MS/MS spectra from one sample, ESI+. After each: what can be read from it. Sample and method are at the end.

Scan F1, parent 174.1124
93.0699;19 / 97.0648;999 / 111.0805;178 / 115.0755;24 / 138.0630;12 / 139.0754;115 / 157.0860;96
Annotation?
Ion C8H16NO3+, likely [M+NH4]+ of C8H12O3; structure open. Confidence 0.95. Eluted at 3.0 min.
Peak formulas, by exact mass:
157.0860 C8H13O3+ (NH3 lost)
139.0754 C8H11O2+ (H2O + NH3 lost)
111.0805 C7H11O+ (CH5NO2 lost)
97.0648 C6H9O+ (C2H7NO2 lost)

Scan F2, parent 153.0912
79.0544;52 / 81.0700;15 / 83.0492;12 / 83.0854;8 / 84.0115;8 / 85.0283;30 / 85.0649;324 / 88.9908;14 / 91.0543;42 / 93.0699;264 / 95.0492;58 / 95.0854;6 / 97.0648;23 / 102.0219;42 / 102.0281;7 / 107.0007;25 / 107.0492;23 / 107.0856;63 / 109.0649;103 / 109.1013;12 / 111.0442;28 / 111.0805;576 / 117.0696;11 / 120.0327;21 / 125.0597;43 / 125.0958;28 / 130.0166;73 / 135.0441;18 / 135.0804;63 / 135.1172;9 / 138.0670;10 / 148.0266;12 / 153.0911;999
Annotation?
Ion formula C9H13O2+; adduct and structure open. Confidence 1.00. Eluted at 0.7 min.
Peak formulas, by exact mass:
153.0911 C9H13O2+ precursor
135.0804 C9H11O+ (H2O lost)
125.0958 C8H13O+ (CO lost)
125.0597 C7H9O2+ (C2H4 lost)
111.0805 C7H11O+ (C2H2O lost)
111.0442 C6H7O2+ (C3H6 lost)
109.0649 C7H9O+ (C2H4O lost)
107.0856 C8H11+ (CH2O2 lost)
107.0492 C7H7O+ (C2H6O lost)
95.0492 C6H7O+ (C3H6O lost)
93.0699 C7H9+ (C2H4O2 lost)
91.0543 C7H7+ (C2H6O2 lost)
85.0649 C5H9O+ (C4H4O lost)
85.0283 C4H5O2+ (C5H8 lost)
79.0544 C6H7+ (C3H6O2 lost)

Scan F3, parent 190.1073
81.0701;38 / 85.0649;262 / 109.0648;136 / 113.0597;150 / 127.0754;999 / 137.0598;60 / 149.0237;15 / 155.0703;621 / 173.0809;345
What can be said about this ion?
Ion formula C8H16NO4+; adduct and structure open. Confidence 1.00. Eluted at 3.3 min.
Peak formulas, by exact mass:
173.0809 C8H13O4+ (NH3 lost)
155.0703 C8H11O3+ (H2O + NH3 lost)
137.0598 C8H9O2+ (2 H2O + NH3 lost)
127.0754 C7H11O2+ (CH5NO2 lost)
113.0597 C6H9O2+ (C2H7NO2 lost)
109.0648 C7H9O+ (CH7NO3 lost)
85.0649 C5H9O+ (C3H7NO3 lost)

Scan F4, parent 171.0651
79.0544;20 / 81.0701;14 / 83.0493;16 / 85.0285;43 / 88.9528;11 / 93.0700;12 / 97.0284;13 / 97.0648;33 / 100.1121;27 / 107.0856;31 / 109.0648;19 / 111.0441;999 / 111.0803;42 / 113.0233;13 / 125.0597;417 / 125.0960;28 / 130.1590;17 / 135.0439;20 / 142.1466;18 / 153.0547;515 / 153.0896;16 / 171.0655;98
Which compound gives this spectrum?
Ion C8H11O4+, likely [M+H]+ of C8H10O4; structure open. Confidence 0.85. Eluted at 3.0 min.
Peak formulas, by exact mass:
171.0655 C8H11O4+ precursor
153.0547 C8H9O3+ (H2O lost)
125.0597 C7H9O2+ (CH2O2 lost)
111.0441 C6H7O2+ (C2H4O2 lost)
85.0285 C4H5O2+ (C4H6O2 lost)

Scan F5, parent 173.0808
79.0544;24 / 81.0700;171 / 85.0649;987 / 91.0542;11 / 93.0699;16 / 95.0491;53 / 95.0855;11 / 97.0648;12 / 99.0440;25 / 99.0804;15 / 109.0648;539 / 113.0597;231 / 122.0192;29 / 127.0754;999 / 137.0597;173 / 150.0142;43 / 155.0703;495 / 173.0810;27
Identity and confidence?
Ion formula C8H13O4+; adduct and structure open. Confidence 1.00. Eluted at 3.4 min.
Peak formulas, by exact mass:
173.0810 C8H13O4+ precursor
155.0703 C8H11O3+ (H2O lost)
137.0597 C8H9O2+ (2 H2O lost)
127.0754 C7H11O2+ (CH2O2 lost)
113.0597 C6H9O2+ (C2H4O2 lost)
109.0648 C7H9O+ (CH2O2 + H2O lost)
95.0491 C6H7O+ (C2H6O3 lost)
85.0649 C5H9O+ (C3H4O3 lost)
81.0700 C6H9+ (C2H4O4 lost)

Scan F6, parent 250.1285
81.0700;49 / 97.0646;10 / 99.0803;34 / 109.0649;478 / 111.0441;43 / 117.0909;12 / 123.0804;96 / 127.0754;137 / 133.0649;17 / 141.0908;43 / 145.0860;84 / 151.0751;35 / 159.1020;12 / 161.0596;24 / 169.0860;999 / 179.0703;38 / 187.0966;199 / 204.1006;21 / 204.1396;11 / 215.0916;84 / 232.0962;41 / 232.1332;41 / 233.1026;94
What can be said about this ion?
Ion C10H20NO6+, likely [M+NH4]+ of C10H16O6; structure open. Confidence 0.98. Eluted at 2.9 min.
Peak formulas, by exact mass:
233.1026 C10H17O6+ (NH3 lost)
215.0916 C10H15O5+ (H2O + NH3 lost)
187.0966 C9H15O4+ (CH5NO2 lost)
169.0860 C9H13O3+ (CH7NO3 lost)
145.0860 C7H13O3+ (C3H7NO3 lost)
141.0908 C8H13O2+ (C2H7NO4 lost)
127.0754 C7H11O2+ (C3H9NO4 lost)
111.0441 C6H7O2+ (C4H13NO4 lost)
109.0649 C7H9O+ (C3H11NO5 lost)
81.0700 C6H9+ (C4H11NO6 lost)

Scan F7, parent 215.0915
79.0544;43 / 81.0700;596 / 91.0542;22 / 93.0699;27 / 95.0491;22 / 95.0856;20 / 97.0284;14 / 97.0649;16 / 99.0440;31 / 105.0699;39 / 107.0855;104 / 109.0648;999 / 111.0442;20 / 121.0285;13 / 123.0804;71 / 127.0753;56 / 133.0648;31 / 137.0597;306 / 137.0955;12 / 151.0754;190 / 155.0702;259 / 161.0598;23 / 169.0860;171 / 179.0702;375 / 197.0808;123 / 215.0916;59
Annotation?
Ion C10H15O5+, likely [M+H]+ of C10H14O5; structure open. Confidence 0.87. Eluted at 3.1 min.
Peak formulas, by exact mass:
215.0916 C10H15O5+ precursor
197.0808 C10H13O4+ (H2O lost)
179.0702 C10H11O3+ (2 H2O lost)
169.0860 C9H13O3+ (CH2O2 lost)
155.0702 C8H11O3+ (C2H4O2 lost)
151.0754 C9H11O2+ (CH2O2 + H2O lost)
137.0597 C8H9O2+ (C2H6O3 lost)
127.0753 C7H11O2+ (C3H4O3 lost)
109.0648 C7H9O+ (C3H6O4 lost)
107.0855 C8H11+ (C2H4O5 lost)
81.0700 C6H9+ (C4H6O5 lost)
79.0544 C6H7+ (C4H8O5 lost)

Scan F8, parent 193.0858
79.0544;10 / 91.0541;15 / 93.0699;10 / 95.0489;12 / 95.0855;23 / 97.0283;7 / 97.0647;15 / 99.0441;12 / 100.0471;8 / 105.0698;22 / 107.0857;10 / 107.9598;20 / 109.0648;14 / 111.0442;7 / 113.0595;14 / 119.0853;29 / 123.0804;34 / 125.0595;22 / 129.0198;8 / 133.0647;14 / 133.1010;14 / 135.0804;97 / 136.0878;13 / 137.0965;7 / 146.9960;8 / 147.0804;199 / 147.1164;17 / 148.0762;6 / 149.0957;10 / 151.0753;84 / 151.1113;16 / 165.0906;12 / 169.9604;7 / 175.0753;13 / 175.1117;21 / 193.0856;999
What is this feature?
Ion formula C11H13O3+; adduct and structure open. Confidence 1.00. Eluted at 1.0 min.
Peak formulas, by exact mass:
193.0856 C11H13O3+ precursor
175.0753 C11H11O2+ (H2O lost)
165.0906 C10H13O2+ (CO lost)
151.0753 C9H11O2+ (C2H2O lost)
149.0957 C10H13O+ (CO2 lost)
147.0804 C10H11O+ (CH2O2 lost)
135.0804 C9H11O+ (C2H2O2 lost)
133.0647 C9H9O+ (C2H4O2 lost)
125.0595 C7H9O2+ (C4H4O lost)
119.0853 C9H11+ (C2H2O3 lost)
113.0595 C6H9O2+ (C5H4O lost)
109.0648 C7H9O+ (C4H4O2 lost)
107.0857 C8H11+ (C3H2O3 lost)
105.0698 C8H9+ (C3H4O3 lost)
99.0441 C5H7O2+ (C6H6O lost)
97.0647 C6H9O+ (C5H4O2 lost)
95.0855 C7H11+ (C4H2O3 lost)
95.0489 C6H7O+ (C5H6O2 lost)
93.0699 C7H9+ (C4H4O3 lost)
91.0541 C7H7+ (C4H6O3 lost)
79.0544 C6H7+ (C5H6O3 lost)

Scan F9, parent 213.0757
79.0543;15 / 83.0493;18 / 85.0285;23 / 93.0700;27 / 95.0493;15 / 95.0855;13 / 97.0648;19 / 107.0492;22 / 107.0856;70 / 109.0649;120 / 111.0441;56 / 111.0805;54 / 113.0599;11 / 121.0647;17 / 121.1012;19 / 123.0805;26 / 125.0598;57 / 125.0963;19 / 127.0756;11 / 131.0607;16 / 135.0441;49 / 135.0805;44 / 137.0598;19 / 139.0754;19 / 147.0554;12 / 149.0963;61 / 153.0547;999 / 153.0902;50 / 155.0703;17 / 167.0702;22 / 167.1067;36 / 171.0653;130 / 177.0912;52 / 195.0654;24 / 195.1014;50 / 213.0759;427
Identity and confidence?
Ion C10H13O5+, likely [M+H]+ of C10H12O5; structure open. Confidence 0.74. Eluted at 3.5 min.
Peak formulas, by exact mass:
213.0759 C10H13O5+ precursor
171.0653 C8H11O4+ (C2H2O lost)
153.0547 C8H9O3+ (C2H4O2 lost)
135.0805 C9H11O+ (CH2O4 lost)
135.0441 C8H7O2+ (C2H6O3 lost)
125.0598 C7H9O2+ (C3H4O3 lost)
111.0805 C7H11O+ (C3H2O4 lost)
111.0441 C6H7O2+ (C4H6O3 lost)
109.0649 C7H9O+ (C3H4O4 lost)
107.0856 C8H11+ (C2H2O5 lost)

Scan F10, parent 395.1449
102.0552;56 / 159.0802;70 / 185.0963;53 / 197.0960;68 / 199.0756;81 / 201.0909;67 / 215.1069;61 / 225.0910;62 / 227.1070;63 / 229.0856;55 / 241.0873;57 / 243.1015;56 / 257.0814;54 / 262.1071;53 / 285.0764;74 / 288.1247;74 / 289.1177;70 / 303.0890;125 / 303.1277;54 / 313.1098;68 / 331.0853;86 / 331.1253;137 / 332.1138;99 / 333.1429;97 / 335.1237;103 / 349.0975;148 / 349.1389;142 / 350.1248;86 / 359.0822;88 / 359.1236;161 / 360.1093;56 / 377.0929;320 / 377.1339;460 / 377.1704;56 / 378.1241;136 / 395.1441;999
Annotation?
Ion formula C18H23N2O8+; adduct and structure open. Confidence 0.93. Eluted at 2.1 min.
Peak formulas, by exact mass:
395.1441 C18H23N2O8+ precursor
377.1339 C18H21N2O7+ (H2O lost)
359.1236 C18H19N2O6+ (2 H2O lost)
349.1389 C17H21N2O6+ (CH2O2 lost)
335.1237 C16H19N2O6+ (C2H4O2 lost)
332.1138 C17H18NO6+ (CH5NO2 lost)
331.1253 C14H21NO8+•
289.1177 C15H17N2O4+ (C3H6O4 lost)
285.0764 C16H13O5+ (C2H10N2O3 lost)
262.1071 C14H16NO4+ (C4H7NO4 lost)
257.0814 C15H13O4+ (C3H10N2O4 lost)
243.1015 C15H15O3+ (C3H8N2O5 lost)
229.0856 C14H13O3+ (C4H10N2O5 lost)
227.1070 C15H15O2+ (C3H8N2O6 lost)
225.0910 C15H13O2+ (C3H10N2O6 lost)
215.1069 C14H15O2+ (C4H8N2O6 lost)
201.0909 C13H13O2+ (C5H10N2O6 lost)
199.0756 C13H11O2+ (C5H12N2O6 lost)
197.0960 C14H13O+ (C4H10N2O7 lost)
185.0963 C13H13O+
159.0802 C11H11O+
102.0552 C4H8NO2+

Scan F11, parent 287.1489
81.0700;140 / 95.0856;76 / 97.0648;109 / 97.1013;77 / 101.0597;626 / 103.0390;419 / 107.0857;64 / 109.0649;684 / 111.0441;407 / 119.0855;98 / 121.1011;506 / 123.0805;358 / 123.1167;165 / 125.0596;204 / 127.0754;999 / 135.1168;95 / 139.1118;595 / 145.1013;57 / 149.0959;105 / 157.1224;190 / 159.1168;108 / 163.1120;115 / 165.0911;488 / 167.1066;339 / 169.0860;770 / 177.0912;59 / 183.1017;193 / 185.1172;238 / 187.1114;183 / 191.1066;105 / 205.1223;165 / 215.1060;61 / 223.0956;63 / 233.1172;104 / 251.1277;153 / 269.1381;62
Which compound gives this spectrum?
Ion formula C14H23O6+; adduct and structure open. Confidence 0.93. Eluted at 3.6 min.
Peak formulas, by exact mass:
269.1381 C14H21O5+ (H2O lost)
251.1277 C14H19O4+ (2 H2O lost)
233.1172 C14H17O3+ (3 H2O lost)
223.0956 C12H15O4+ (C2H8O2 lost)
215.1060 C14H15O2+ (H8O4 lost)
205.1223 C13H17O2+ (CH6O4 lost)
191.1066 C12H15O2+ (C2H8O4 lost)
187.1114 C13H15O+ (CH8O5 lost)
185.1172 C10H17O3+ (C4H6O3 lost)
183.1017 C10H15O3+ (C4H8O3 lost)
177.0912 C11H13O2+ (C3H10O4 lost)
169.0860 C9H13O3+ (C5H10O3 lost)
167.1066 C10H15O2+ (C4H8O4 lost)
165.0911 C10H13O2+ (C4H10O4 lost)
163.1120 C11H15O+ (C3H8O5 lost)
159.1168 C12H15+ (C2H8O6 lost)
157.1224 C9H17O2+ (C5H6O4 lost)
149.0959 C10H13O+ (C4H10O5 lost)
145.1013 C11H13+ (C3H10O6 lost)
139.1118 C9H15O+ (C5H8O5 lost)
135.1168 C10H15+ (C4H8O6 lost)
127.0754 C7H11O2+ (C7H12O4 lost)
125.0596 C7H9O2+ (C7H14O4 lost)
119.0855 C9H11+ (C5H12O6 lost)
111.0441 C6H7O2+ (C8H16O4 lost)
109.0649 C7H9O+ (C7H14O5 lost)
107.0857 C8H11+ (C6H12O6 lost)
103.0390 C4H7O3+ (C10H16O3 lost)
101.0597 C5H9O2+ (C9H14O4 lost)
97.1013 C7H13+ (C7H10O6 lost)
97.0648 C6H9O+ (C8H14O5 lost)
95.0856 C7H11+ (C7H12O6 lost)
81.0700 C6H9+

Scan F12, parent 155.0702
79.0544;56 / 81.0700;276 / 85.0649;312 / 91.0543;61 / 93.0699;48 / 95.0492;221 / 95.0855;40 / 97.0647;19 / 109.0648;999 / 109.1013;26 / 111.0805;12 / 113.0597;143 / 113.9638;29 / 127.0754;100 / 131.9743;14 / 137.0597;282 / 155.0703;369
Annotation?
Ion formula C8H11O3+; adduct and structure open. Confidence 0.99. Eluted at 3.4 min.
Peak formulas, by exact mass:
155.0703 C8H11O3+ precursor
137.0597 C8H9O2+ (H2O lost)
127.0754 C7H11O2+ (CO lost)
113.0597 C6H9O2+ (C2H2O lost)
109.0648 C7H9O+ (CH2O2 lost)
95.0492 C6H7O+ (C2H4O2 lost)
93.0699 C7H9+ (CH2O3 lost)
91.0543 C7H7+ (CH2O2 + H2O lost)
85.0649 C5H9O+ (C3H2O2 lost)
81.0700 C6H9+ (C2H2O3 lost)
79.0544 C6H7+ (C2H4O3 lost)

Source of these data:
Source given for the study: environmental samples
MS platform: Q Exactive
Preparation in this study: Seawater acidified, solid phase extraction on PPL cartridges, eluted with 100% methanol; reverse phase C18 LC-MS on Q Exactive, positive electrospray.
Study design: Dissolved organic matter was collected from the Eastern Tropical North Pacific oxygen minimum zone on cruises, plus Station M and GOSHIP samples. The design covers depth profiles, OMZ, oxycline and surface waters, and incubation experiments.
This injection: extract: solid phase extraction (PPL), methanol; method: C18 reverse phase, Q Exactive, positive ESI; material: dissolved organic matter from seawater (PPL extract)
Data set: Lab ETNP 2017 and 2018
Tags: DOM, marine metabolomes
MassIVE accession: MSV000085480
